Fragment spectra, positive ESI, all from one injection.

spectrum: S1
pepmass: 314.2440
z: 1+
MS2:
x:196.206 | I:15 | id:C13H26N+
x:240.207 | I:87 | id:C13H26N3O+ (loss of C3H6O2)
x:247.180 | I:12
x:252.243 | I:322 | id:C15H30N3+ (loss of CH2O3)
x:253.247 | I:30
x:258.206 | I:44 | id:C14H28NO3+ (loss of C2H4N2)
x:265.191 | I:12
x:296.233 | I:15 | id:C16H30N3O2+ (loss of H2O)
x:297.217 | I:10
x:314.243 | I:1000 | id:C16H32N3O3+ (precursor)
Interpretation: Likely formula C16H31N3O3 ([M+H]+, ion C16H32N3O3+). Elutes at 3.7 min.

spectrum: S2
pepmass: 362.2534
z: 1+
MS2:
x:109.101 | I:21
x:120.066 | I:699 | id:C4H10NO3+
x:205.122 | I:37
x:223.132 | I:22
x:252.196 | I:67 | id:C15H26NO2+
x:253.200 | I:24
x:259.025 | I:34
x:285.221 | I:26
x:303.231 | I:24
x:316.193 | I:26
x:344.243 | I:1000 | id:C18H34NO5+ (loss of H2O)
x:345.247 | I:122
Interpretation: Likely formula C18H35NO6 ([M+H]+, ion C18H36NO6+). Elutes at 4.0 min.

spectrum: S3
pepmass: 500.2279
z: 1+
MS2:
x:107.085 | I:187 | id:C8H11+
x:109.101 | I:78 | id:C8H13+
x:113.023 | I:84 | id:C5H5O3+
x:119.085 | I:89 | id:C9H11+
x:121.065 | I:243 | id:C8H9O+
x:121.101 | I:437 | id:C9H13+
x:135.117 | I:297 | id:C10H15+
x:145.101 | I:108 | id:C11H13+
x:163.112 | I:593 | id:C11H15O+
x:181.122 | I:91 | id:C11H17O2+
x:187.112 | I:89 | id:C13H15O+
x:190.086 | I:100 | id:C11H12NO2+
x:200.107 | I:84 | id:C13H14NO+
x:216.065 | I:245 | id:C12H10NO3+
x:230.045 | I:147 | id:C12H8NO4+
x:234.076 | I:90 | id:C12H12NO4+
x:242.081 | I:97 | id:C14H12NO3+
x:253.158 | I:80 | id:C18H21O+
x:258.076 | I:101 | id:C14H12NO4+
x:271.169 | I:218 | id:C18H23O2+
x:284.092 | I:222 | id:C16H14NO4+
x:289.179 | I:200 | id:C18H25O3+
x:302.102 | I:1000 | id:C16H16NO5+
x:310.070 | I:91 | id:C17H12NO5+
x:316.118 | I:80 | id:C17H18NO5+
x:328.081 | I:462 | id:C17H14NO6+
x:334.180 | I:153 | id:C22H24NO2+
x:346.093 | I:95 | id:C17H16NO7+
x:352.190 | I:276 | id:C22H26NO3+
x:354.133 | I:101 | id:C20H20NO5+
x:394.342 | I:77
x:398.123 | I:105 | id:C21H20NO7+
x:446.196 | I:349 | id:C27H28NO5+ (loss of 3 H2O)
x:464.206 | I:772 | id:C27H30NO6+ (loss of 2 H2O)
x:465.209 | I:84
x:482.216 | I:120 | id:C27H32NO7+ (loss of H2O)
Interpretation: Ion formula probably C27H34NO8+. Elutes at 4.3 min.

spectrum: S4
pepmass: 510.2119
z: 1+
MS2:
x:107.085 | I:130
x:109.065 | I:108
x:109.101 | I:122
x:121.101 | I:564 | id:C9H13+
x:123.080 | I:225
x:125.096 | I:123
x:135.117 | I:143
x:221.117 | I:153
x:225.055 | I:80 | id:C14H9O3+
x:230.045 | I:1000 | id:C12H8NO4+
x:231.048 | I:86
x:232.060 | I:83 | id:C12H10NO4+
x:242.081 | I:213 | id:C14H12NO3+
x:243.099 | I:107
x:244.103 | I:107
x:245.106 | I:87
x:258.076 | I:430 | id:C14H12NO4+
x:267.065 | I:169 | id:C16H11O4+
x:282.076 | I:110 | id:C16H12NO4+
x:293.044 | I:90 | id:C17H9O5+
x:294.076 | I:149 | id:C17H12NO4+
x:308.092 | I:134 | id:C18H14NO4+
x:310.071 | I:399 | id:C17H12NO5+
x:312.087 | I:152 | id:C17H14NO5+
x:334.071 | I:181 | id:C19H12NO5+
x:334.089 | I:192
x:338.066 | I:142 | id:C18H12NO6+
x:348.086 | I:223 | id:C20H14NO5+
x:348.159 | I:388 | id:C22H22NO3+
x:366.170 | I:184 | id:C22H24NO4+
x:406.128 | I:219 | id:C23H20NO6+
x:428.187 | I:140 | id:C27H26NO4+ (loss of CH6O4)
x:456.179 | I:201 | id:C28H26NO5+ (loss of 3 H2O)
x:474.192 | I:81 | id:C28H28NO6+ (loss of 2 H2O)
x:492.201 | I:158 | id:C28H30NO7+ (loss of H2O)
x:493.204 | I:80
Interpretation: [M+H]+ of C28H31NO8. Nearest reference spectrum Hygrocin D, CCC1C=CC(O)C(C)OC(=O)C(C)=CC2C(=O)NC3=CC(=O)c4c(cc(C)c(O)c4C(=O)CC1)C32O; the fit is partial, so an isomer is as likely. Class: Phenylpropanoids and polyketides > Macrolactams. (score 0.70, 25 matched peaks). Elutes at 4.0 min.

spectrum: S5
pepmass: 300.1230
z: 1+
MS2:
x:107.049 | I:256 | id:C7H7O+
x:120.081 | I:1000 | id:C8H10N+
x:121.065 | I:29
x:121.084 | I:32
x:130.065 | I:189 | id:C9H8N+
x:131.049 | I:20
x:136.076 | I:40
x:166.086 | I:861 | id:C9H12NO2+
x:167.089 | I:26
x:238.086 | I:25
x:254.117 | I:77 | id:C16H16NO2+ (loss of CH2O2)
x:255.112 | I:26
Interpretation: Likely formula C17H17NO4 ([M+H]+, ion C17H18NO4+). Likely class: Carboxylic acids and derivatives. Elutes at 3.7 min.
Candidates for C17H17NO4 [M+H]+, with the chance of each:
0.10 2-[[2-(4-hydroxyphenyl)acetyl]amino]-3-phenylpropanoic acid, O=C(Cc1ccc(O)cc1)NC(Cc1ccccc1)C(=O)O (in silico)
0.90 something else

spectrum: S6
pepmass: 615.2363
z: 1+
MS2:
x:107.086 | I:32
x:119.086 | I:36
x:121.101 | I:130 | id:C9H13+
x:135.117 | I:82 | id:C10H15+
x:145.101 | I:26
x:163.112 | I:193 | id:C11H15O+
x:181.122 | I:51 | id:C11H17O2+
x:220.043 | I:47 | id:C11H10NO2S+
x:222.058 | I:108 | id:C11H12NO2S+
x:248.038 | I:59 | id:C12H10NO3S+
x:250.144 | I:29
x:328.063 | I:61 | id:C17H14NO4S+
x:330.079 | I:314 | id:C17H16NO4S+
x:331.082 | I:31
x:335.069 | I:58
x:346.074 | I:69 | id:C17H16NO5S+
x:348.090 | I:1000 | id:C17H18NO5S+
x:349.093 | I:117
x:366.097 | I:85 | id:C20H16NO6+
x:367.100 | I:86 | id:C21H19O4S+
x:368.103 | I:26
x:384.163 | I:87 | id:C22H26NO3S+
x:417.111 | I:72 | id:C20H21N2O6S+
x:435.122 | I:135
x:443.091 | I:26
x:461.101 | I:58 | id:C21H21N2O8S+
x:471.195 | I:111 | id:C25H31N2O5S+
x:472.170 | I:32
x:472.199 | I:26
x:492.183 | I:35
x:510.194 | I:94 | id:C28H32NO6S+
x:528.205 | I:65 | id:C28H34NO7S+ (loss of C3H5NO2)
x:579.217 | I:33
x:597.227 | I:225 | id:C31H37N2O8S+ (loss of H2O)
x:598.230 | I:46
x:615.237 | I:44 | id:C31H39N2O9S+ (precursor)
Interpretation: Ion formula C31H39N2O9S+; adduct and structure open. Another ion of the same compound would help confirm this. Elutes at 4.2 min.

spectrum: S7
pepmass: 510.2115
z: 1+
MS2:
x:121.101 | I:423 | id:C9H13+
x:125.096 | I:171
x:126.055 | I:76
x:215.034 | I:84 | id:C12H7O4+
x:225.054 | I:97 | id:C14H9O3+
x:230.045 | I:1000 | id:C12H8NO4+
x:231.048 | I:76
x:232.060 | I:82 | id:C12H10NO4+
x:242.081 | I:116 | id:C14H12NO3+
x:258.076 | I:372 | id:C14H12NO4+
x:267.065 | I:121 | id:C16H11O4+
x:282.076 | I:83 | id:C16H12NO4+
x:294.076 | I:70 | id:C17H12NO4+
x:308.091 | I:83 | id:C18H14NO4+
x:310.071 | I:357 | id:C17H12NO5+
x:312.087 | I:71 | id:C17H14NO5+
x:320.055 | I:106 | id:C18H10NO5+
x:322.107 | I:76 | id:C19H16NO4+
x:331.133 | I:82 | id:C22H19O3+
x:332.091 | I:83 | id:C20H14NO4+
x:333.076 | I:86
x:334.071 | I:174 | id:C19H12NO5+
x:335.078 | I:81
x:336.086 | I:96
x:338.066 | I:123 | id:C18H12NO6+
x:338.101 | I:78
x:348.086 | I:194 | id:C20H14NO5+
x:348.159 | I:372 | id:C22H22NO3+
x:366.097 | I:79 | id:C20H16NO6+
x:366.170 | I:141 | id:C22H24NO4+
x:406.128 | I:154 | id:C23H20NO6+
x:411.158 | I:67
x:428.185 | I:150 | id:C27H26NO4+ (loss of CH6O4)
x:456.180 | I:144 | id:C28H26NO5+ (loss of 3 H2O)
x:474.191 | I:88 | id:C28H28NO6+ (loss of 2 H2O)
x:492.201 | I:192 | id:C28H30NO7+ (loss of H2O)
Interpretation: Level 3: C28H31NO8 | [M+H]+ | Hygrocin D or isomer | CCC1C=CC(O)C(C)OC(=O)C(C)=CC2C(=O)NC3=CC(=O)c4c(cc(C)c(O)c4C(=O)CC1)C32O. (Phenylpropanoids and polyketides > Macrolactams). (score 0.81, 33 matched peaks). Elutes at 3.9 min.

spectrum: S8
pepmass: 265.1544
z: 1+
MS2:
x:160.076 | I:661 | id:C10H10NO+
x:161.079 | I:34
x:176.070 | I:32
x:177.102 | I:1000 | id:C10H13N2O+ (loss of C4H8O2)
x:178.086 | I:151 | id:C10H12NO2+ (loss of C4H9NO)
x:178.105 | I:58
x:221.117 | I:58 | id:C13H17O3+ (loss of CH4N2)
x:230.117 | I:45 | id:C14H16NO2+ (loss of H2O + NH3)
x:248.128 | I:58 | id:C14H18NO3+ (loss of NH3)
Interpretation: Likely formula C14H20N2O3 ([M+H]+, ion C14H21N2O3+). Likely class: Benzene and substituted derivatives. Elutes at 4.1 min.

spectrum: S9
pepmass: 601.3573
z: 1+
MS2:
x:100.039 | I:64 | id:C4H6NO2+
x:102.091 | I:42 | id:C5H12NO+
x:138.091 | I:35 | id:C8H12NO+
x:154.086 | I:61 | id:C8H12NO2+
x:159.092 | I:25
x:165.102 | I:76 | id:C9H13N2O+
x:166.086 | I:160 | id:C9H12NO2+
x:183.113 | I:142 | id:C9H15N2O2+
x:184.097 | I:22
x:201.123 | I:1000 | id:C9H17N2O3+
x:202.127 | I:47
x:219.134 | I:40 | id:C9H19N2O4+
x:242.186 | I:24
x:277.086 | I:44
x:283.129 | I:159 | id:C13H19N2O5+
x:291.047 | I:36
x:301.140 | I:64 | id:C13H21N2O6+
x:319.235 | I:36
x:383.229 | I:28 | id:C18H31N4O5+
x:401.239 | I:864 | id:C18H33N4O6+
x:402.243 | I:93
x:425.125 | I:22
x:601.356 | I:331 | id:C27H49N6O9+ (precursor)
Interpretation: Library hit: deferrioxamine E; C27H48N6O9; [M+H]+; O=C1CCC(=O)N(O)CCCCCNC(=O)CCC(=O)N(O)CCCCCNC(=O)CCC(=O)N(O)CCCCCN1. Compound class: Phenylpropanoids and polyketides / Macrolactams. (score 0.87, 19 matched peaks). Elutes at 3.6 min.

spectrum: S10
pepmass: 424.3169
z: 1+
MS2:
x:109.101 | I:14
x:121.101 | I:23
x:123.080 | I:13
x:135.117 | I:18
x:163.112 | I:21
x:191.070 | I:31 | id:C11H11O3+
x:206.081 | I:15
x:209.154 | I:17
x:238.071 | I:19
x:306.279 | I:17
x:345.290 | I:14
x:362.316 | I:658 | id:C22H40N3O+ (loss of CH2O3)
x:363.320 | I:100
x:406.221 | I:27
x:406.306 | I:195 | id:C23H40N3O3+ (loss of H2O)
x:407.309 | I:33
x:424.317 | I:1000 | id:C23H42N3O4+ (precursor)
Interpretation: Ion formula probably C23H42N3O4+. Elutes at 3.8 min.

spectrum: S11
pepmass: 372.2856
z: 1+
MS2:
x:105.070 | I:6
x:107.085 | I:9
x:109.065 | I:22 | id:C7H9O+
x:116.071 | I:9
x:123.081 | I:12 | id:C8H11O+
x:141.091 | I:14 | id:C8H13O2+
x:145.101 | I:11
x:197.117 | I:34 | id:C11H17O3+
x:224.201 | I:6
x:232.097 | I:57
x:236.237 | I:28 | id:C16H30N+
x:244.133 | I:21
x:280.226 | I:9
x:280.239 | I:38
x:287.212 | I:9
x:292.275 | I:137 | id:C18H34N3+ (loss of CH4O4)
x:293.278 | I:13
x:298.235 | I:50
x:298.250 | I:17 | id:C16H32N3O2+ (loss of C3H6O2)
x:305.222 | I:10
x:310.285 | I:112 | id:C18H36N3O+ (loss of CH2O3)
x:311.289 | I:15
x:336.186 | I:8
x:336.264 | I:7
x:337.249 | I:17 | id:C19H33N2O3+ (loss of H2O + NH3)
x:354.133 | I:12
x:354.228 | I:16
x:354.275 | I:282 | id:C19H36N3O3+ (loss of H2O)
x:355.279 | I:41
x:372.286 | I:1000 | id:C19H38N3O4+ (precursor)
Interpretation: Likely formula C19H37N3O4 ([M+H]+, ion C19H38N3O4+). Elutes at 3.7 min.

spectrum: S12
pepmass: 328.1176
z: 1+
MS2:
x:110.060 | I:35 | id:C6H8NO+
x:210.196 | I:15
x:230.045 | I:594 | id:C12H8NO4+ (loss of C6H10O)
x:231.048 | I:35
x:240.065 | I:60 | id:C14H10NO3+ (loss of C4H8O2)
x:241.073 | I:39
x:258.076 | I:20
x:264.196 | I:13
x:274.180 | I:16
x:282.112 | I:76 | id:C17H16NO3+ (loss of CH2O2)
x:284.233 | I:34
x:292.190 | I:30
x:300.123 | I:182 | id:C17H18NO4+ (loss of CO)
x:301.126 | I:19
x:310.107 | I:208 | id:C18H16NO4+ (loss of H2O)
x:310.201 | I:32
x:311.111 | I:20
x:328.118 | I:1000 | id:C18H18NO5+ (precursor)
Interpretation: Ion formula C18H18NO5+; adduct and structure open. Elutes at 3.9 min.

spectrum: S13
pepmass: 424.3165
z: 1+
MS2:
x:101.060 | I:12
x:113.060 | I:18
x:115.075 | I:11
x:116.070 | I:14
x:120.044 | I:21 | id:C7H6NO+
x:121.101 | I:31 | id:C9H13+
x:123.080 | I:17
x:131.070 | I:12
x:165.091 | I:14
x:168.102 | I:11
x:169.086 | I:11
x:193.888 | I:11
x:254.081 | I:63
x:289.118 | I:13
x:295.151 | I:16
x:306.113 | I:15
x:344.306 | I:268 | id:C22H38N3+ (loss of CH4O4)
x:345.309 | I:19
x:350.269 | I:21 | id:C21H36NO3+ (loss of C2H6N2O)
x:362.316 | I:522 | id:C22H40N3O+ (loss of CH2O3)
x:363.321 | I:68
x:380.328 | I:11
x:388.295 | I:26 | id:C23H38N3O2+ (loss of 2 H2O)
x:389.280 | I:19
x:402.087 | I:14
x:406.306 | I:432 | id:C23H40N3O3+ (loss of H2O)
x:407.309 | I:47
x:424.317 | I:1000 | id:C23H42N3O4+ (precursor)
Interpretation: Likely formula C23H41N3O4 ([M+H]+, ion C23H42N3O4+). Elutes at 3.9 min.

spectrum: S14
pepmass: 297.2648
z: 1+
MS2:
x:110.060 | I:21 | id:C6H8NO+
x:221.201 | I:21 | id:C14H25N2+ (loss of C2H8N2O)
x:223.217 | I:34 | id:C14H27N2+ (loss of C2H6N2O)
x:224.201 | I:14 | id:C14H26NO+ (loss of C2H7N3)
x:240.196 | I:9
x:241.227 | I:124 | id:C14H29N2O+ (loss of C2H4N2)
x:242.231 | I:7
x:249.196 | I:80
x:250.199 | I:6
x:266.222 | I:18 | id:C15H28N3O+ (loss of CH5N)
x:280.238 | I:43 | id:C16H30N3O+ (loss of NH3)
x:297.265 | I:1000 | id:C16H33N4O+ (precursor)
Interpretation: Ion formula probably C16H33N4O+. Elutes at 4.0 min.

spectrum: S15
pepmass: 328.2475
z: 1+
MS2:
x:110.060 | I:272 | id:C6H8NO+
x:128.070 | I:38
x:246.222 | I:42 | id:C17H28N+ (loss of CH6O4)
x:264.232 | I:288 | id:C17H30NO+ (loss of CH2O2 + H2O)
x:265.235 | I:29
x:274.216 | I:74 | id:C18H28NO+ (loss of 3 H2O)
x:278.211 | I:27
x:292.227 | I:1000 | id:C18H30NO2+ (loss of 2 H2O)
x:293.230 | I:102
x:310.237 | I:323 | id:C18H32NO3+ (loss of H2O)
x:311.241 | I:34
Interpretation: Likely formula C18H33NO4 ([M+H]+, ion C18H34NO4+). Elutes at 4.2 min.

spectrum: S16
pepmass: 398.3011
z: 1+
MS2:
x:156.149 | I:11 | id:C8H18N3+
x:224.201 | I:7 | id:C14H26NO+
x:231.185 | I:6
x:249.196 | I:14 | id:C15H25N2O+
x:263.212 | I:6 | id:C16H27N2O+
x:280.238 | I:10 | id:C16H30N3O+
x:298.249 | I:71 | id:C16H32N3O2+
x:299.252 | I:7
x:313.227 | I:5 | id:C20H29N2O+ (loss of CH11NO3)
x:318.290 | I:5 | id:C20H36N3+ (loss of CH4O4)
x:324.253 | I:22 | id:C19H34NO3+ (loss of C2H6N2O)
x:331.238 | I:5 | id:C20H31N2O2+ (loss of CH9NO2)
x:336.301 | I:113 | id:C20H38N3O+ (loss of CH2O3)
x:337.304 | I:13
x:342.263 | I:19 | id:C19H36NO4+ (loss of C2H4N2)
x:363.264 | I:7 | id:C21H35N2O3+ (loss of H2O + NH3)
x:380.242 | I:7
x:380.291 | I:41 | id:C21H38N3O3+ (loss of H2O)
x:381.274 | I:6 | id:C21H37N2O4+ (loss of NH3)
x:398.301 | I:1000 | id:C21H40N3O4+ (precursor)
Interpretation: Likely formula C21H39N3O4 ([M+H]+, ion C21H40N3O4+). Likely class: Prenol lipids. Elutes at 4.1 min.

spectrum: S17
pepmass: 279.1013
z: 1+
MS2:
x:183.044 | I:29
x:215.085 | I:40 | id:C17H11+ (loss of CH2O2 + H2O)
x:233.096 | I:48 | id:C17H13O+ (loss of CH2O2)
x:243.080 | I:125 | id:C18H11O+ (loss of 2 H2O)
x:261.091 | I:1000 | id:C18H13O2+ (loss of H2O)
x:262.094 | I:96
x:279.101 | I:257 | id:C18H15O3+ (precursor)
Interpretation: Ion formula C18H15O3+; adduct and structure open. Elutes at 4.1 min.

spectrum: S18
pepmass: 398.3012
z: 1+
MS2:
x:224.201 | I:7
x:231.185 | I:17
x:249.196 | I:10 | id:C15H25N2O+
x:280.238 | I:44 | id:C16H30N3O+
x:298.249 | I:46 | id:C16H32N3O2+
x:299.252 | I:5
x:306.242 | I:9 | id:C19H32NO2+ (loss of C2H8N2O2)
x:324.253 | I:31 | id:C19H34NO3+ (loss of C2H6N2O)
x:331.238 | I:11 | id:C20H31N2O2+ (loss of CH9NO2)
x:363.264 | I:18 | id:C21H35N2O3+ (loss of H2O + NH3)
x:380.290 | I:165 | id:C21H38N3O3+ (loss of H2O)
x:381.294 | I:21
x:398.301 | I:1000 | id:C21H40N3O4+ (precursor)
Interpretation: Likely formula C21H39N3O4 ([M+H]+, ion C21H40N3O4+). Elutes at 3.8 min.

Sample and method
Organism: Streptomyces sp.
Instrument: Q Exactive
Preparation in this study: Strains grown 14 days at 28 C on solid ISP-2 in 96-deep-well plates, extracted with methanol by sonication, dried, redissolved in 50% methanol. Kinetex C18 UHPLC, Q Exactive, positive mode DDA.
Material: culture extract
Method: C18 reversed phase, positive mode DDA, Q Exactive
Medium: ISP-2 agar
Extract: methanol
Time: 14 days
Dataset: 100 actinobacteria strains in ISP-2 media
Tags: Streptomyces, Natural Products, Actinobacteria
